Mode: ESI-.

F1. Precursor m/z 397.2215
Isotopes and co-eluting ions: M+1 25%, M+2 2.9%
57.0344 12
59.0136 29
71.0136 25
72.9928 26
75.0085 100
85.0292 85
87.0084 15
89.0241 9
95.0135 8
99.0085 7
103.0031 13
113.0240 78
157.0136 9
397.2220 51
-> Ion C21H33O7-, likely [M-H]- of C21H34O7; structure open. (p = 0.97). Eluted at 487 s. CE 35.
Chance of each structure for C21H34O7 [M-H]-: CC1=CC(OC2OC(C(=O)O)C(O)C(O)C2O)C2C(C)CCC(C(C)C)C2C1 (0.09); CC(C)=CCCC(C)=CCCC(C)=CCOC1OC(C(=O)O)C(O)C(O)C1O (0.04); none of these (0.87)
Peaks: 57.0344 C3H5O-; 59.0136 C2H3O2-; 71.0136 C3H3O2-; 72.9928 C2HO3-; 75.0085 C2H3O3-; 85.0292 C4H5O2-; 87.0084 C3H3O3-; 89.0241 C3H5O3-; 95.0135 C5H3O2-; 99.0085 C4H3O3-; 103.0031 C3H3O4-; 113.0240 C5H5O3-; 157.0136 C6H5O5-; 397.2220 C21H33O7- (precursor)

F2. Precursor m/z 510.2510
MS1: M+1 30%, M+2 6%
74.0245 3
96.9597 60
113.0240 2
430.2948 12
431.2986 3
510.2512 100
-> Ion C26H40NO7S-, likely [M-H]- of C26H41NO7S; structure open. Likely class: Steroids and steroid derivatives. (p = 0.98). Eluted at 492 s. CE 35.
Chance of each structure for C26H41NO7S [M-H]-: CC(CCC(=O)NCC(=O)O)C1CCC2C3CC=C4CC(OS(=O)(=O)O)CCC4(C)C3CCC12C (0.49); none of these (0.51)
Peaks: 74.0245 C2H4NO2-; 96.9597 HO4S-; 430.2948 C26H40NO4- (loss of SO3); 510.2512 C26H40NO7S- (precursor)

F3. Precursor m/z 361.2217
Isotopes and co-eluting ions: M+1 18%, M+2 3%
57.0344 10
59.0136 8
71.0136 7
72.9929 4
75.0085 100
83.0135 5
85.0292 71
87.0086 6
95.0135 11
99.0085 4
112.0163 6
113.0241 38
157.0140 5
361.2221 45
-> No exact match. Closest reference: Androsterone glucuronide, CC12CCC3C(CCC4CC(OC5OC(C(=O)O)C(O)C(O)C5O)CCC43C)C1CCC2=O ([M-H]- 465.2494), shifted by -104.0262 (-C7H4O). So [M-H]- of C18H34O7. Eluted at 493 s. CE 35.
Peaks: 57.0344 C3H5O-; 59.0136 C2H3O2-; 71.0136 C3H3O2-; 72.9929 C2HO3-; 75.0085 C2H3O3-; 83.0135 C4H3O2-; 85.0292 C4H5O2-; 87.0086 C3H3O3-; 95.0135 C5H3O2-; 99.0085 C4H3O3-; 113.0241 C5H5O3-; 157.0140 C6H5O5-; 361.2221 C18H33O7- (precursor)

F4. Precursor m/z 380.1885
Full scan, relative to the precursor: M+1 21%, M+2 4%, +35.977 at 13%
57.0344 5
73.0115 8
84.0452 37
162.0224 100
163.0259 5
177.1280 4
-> Ion C20H30NO4S-, likely [M-H]- of C20H31NO4S; structure open. Likely class: Carboxylic acids and derivatives. (p = 0.89). Eluted at 494 s. CE 35.
Chance of each structure for C20H31NO4S [M-H]-: CC(=O)NC(CSCc1cc(C(C)(C)C)c(O)c(C(C)(C)C)c1)C(=O)O (0.19); none of these (0.81)
Peaks: 57.0344 C3H5O-; 73.0115 C3H5S-; 84.0452 C4H6NO-; 162.0224 C5H8NO3S-; 177.1280 C12H17O-

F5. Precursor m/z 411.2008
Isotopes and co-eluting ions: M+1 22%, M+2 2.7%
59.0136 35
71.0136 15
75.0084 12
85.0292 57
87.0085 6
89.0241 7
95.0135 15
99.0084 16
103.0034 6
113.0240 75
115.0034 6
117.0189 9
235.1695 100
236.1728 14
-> Ion C21H31O8-, likely [M-H]- of C21H32O8; structure open. (p = 0.99). Eluted at 497 s. CE 35.
Chance of each structure for C21H32O8 [M-H]-: CC(C)=CCCC(C)=CCCC(C)=CC(=O)OC1OC(C(=O)O)C(O)C(O)C1O (in silico) (0.12); none of these (0.88)
Peaks: 59.0136 C2H3O2-; 71.0136 C3H3O2-; 75.0084 C2H3O3-; 85.0292 C4H5O2-; 87.0085 C3H3O3-; 89.0241 C3H5O3-; 95.0135 C5H3O2-; 99.0084 C4H3O3-; 103.0034 C3H3O4-; 113.0240 C5H5O3-; 115.0034 C4H3O4-; 117.0189 C4H5O4-; 235.1695 C15H23O2-

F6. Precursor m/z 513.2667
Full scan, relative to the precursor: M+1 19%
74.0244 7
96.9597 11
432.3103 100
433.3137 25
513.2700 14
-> Unknown. Eluted at 511 s. CE 35.

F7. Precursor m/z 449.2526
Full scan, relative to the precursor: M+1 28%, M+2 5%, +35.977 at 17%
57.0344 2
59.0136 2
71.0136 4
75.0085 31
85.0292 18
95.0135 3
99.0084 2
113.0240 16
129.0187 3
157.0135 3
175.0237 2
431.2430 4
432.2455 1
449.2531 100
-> The ion is C25H37O7-. (p = 1.00). Eluted at 515 s. CE 35.
Peaks: 57.0344 C3H5O-; 59.0136 C2H3O2-; 71.0136 C3H3O2-; 75.0085 C2H3O3-; 85.0292 C4H5O2-; 95.0135 C5H3O2-; 99.0084 C4H3O3-; 113.0240 C5H5O3-; 129.0187 C5H5O4-; 157.0135 C6H5O5-; 175.0237 C6H7O6-; 431.2430 C25H35O6- (loss of H2O); 449.2531 C25H37O7- (precursor)

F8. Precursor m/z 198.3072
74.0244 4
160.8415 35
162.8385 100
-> No confident match or formula. Eluted at 517 s. CE 35.

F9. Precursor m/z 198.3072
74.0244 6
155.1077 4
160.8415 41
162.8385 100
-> Not annotated. Eluted at 520 s. CE 35.

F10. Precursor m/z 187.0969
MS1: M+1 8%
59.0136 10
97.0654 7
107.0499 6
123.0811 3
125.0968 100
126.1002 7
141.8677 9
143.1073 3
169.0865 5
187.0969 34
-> Ion C9H15O4-, likely [M-H]- of C9H16O4; structure open. (p = 0.87). Eluted at 521 s. CE 35.
Chance of each structure for C9H16O4 [M-H]-: Azelaic acid, O=C(O)CCCCCCCC(=O)O (0.29); none of these (0.71)
Peaks: 59.0136 C2H3O2-; 97.0654 C6H9O- (loss of C3H6O3); 107.0499 C7H7O- (loss of C2H8O3); 125.0968 C8H13O- (loss of CH2O3); 169.0865 C9H13O3- (loss of H2O); 187.0969 C9H15O4- (precursor)

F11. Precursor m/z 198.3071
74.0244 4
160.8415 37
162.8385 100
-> Unassigned. Eluted at 523 s. CE 35.

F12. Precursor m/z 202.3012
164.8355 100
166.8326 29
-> Not annotated. Eluted at 546 s. CE 35.

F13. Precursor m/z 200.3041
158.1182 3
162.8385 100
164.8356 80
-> No confident match or formula. Eluted at 551 s. CE 35.

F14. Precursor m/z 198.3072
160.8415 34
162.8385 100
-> Unknown. Eluted at 553 s. CE 35.

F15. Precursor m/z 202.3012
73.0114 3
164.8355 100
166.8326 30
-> Not annotated. Eluted at 559 s. CE 35.

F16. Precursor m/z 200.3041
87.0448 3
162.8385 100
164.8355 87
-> Unknown. Eluted at 564 s. CE 35.

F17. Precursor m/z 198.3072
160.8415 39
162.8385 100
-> Unknown. Eluted at 570 s. CE 35.

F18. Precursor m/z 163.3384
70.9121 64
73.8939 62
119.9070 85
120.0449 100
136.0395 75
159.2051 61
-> No confident match or formula. Eluted at 573 s. CE 35.

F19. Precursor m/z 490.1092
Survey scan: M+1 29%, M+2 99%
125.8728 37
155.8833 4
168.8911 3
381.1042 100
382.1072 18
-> Unknown. Eluted at 595 s. CE 35.

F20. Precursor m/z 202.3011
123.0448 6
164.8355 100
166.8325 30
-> Unassigned. Eluted at 596 s. CE 35.

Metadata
Acquired on: Thermo Orbitrap Exploris 480
Preparation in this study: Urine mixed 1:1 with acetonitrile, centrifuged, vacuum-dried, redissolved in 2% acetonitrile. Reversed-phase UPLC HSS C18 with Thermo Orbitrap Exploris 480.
Run type: pooled QC
Sample: sample source: Solvent Mixture; chromatography: Reversed phase; ACQUITY UPLC HSS C18 (100 x 2.1mm,1.8um)
Title: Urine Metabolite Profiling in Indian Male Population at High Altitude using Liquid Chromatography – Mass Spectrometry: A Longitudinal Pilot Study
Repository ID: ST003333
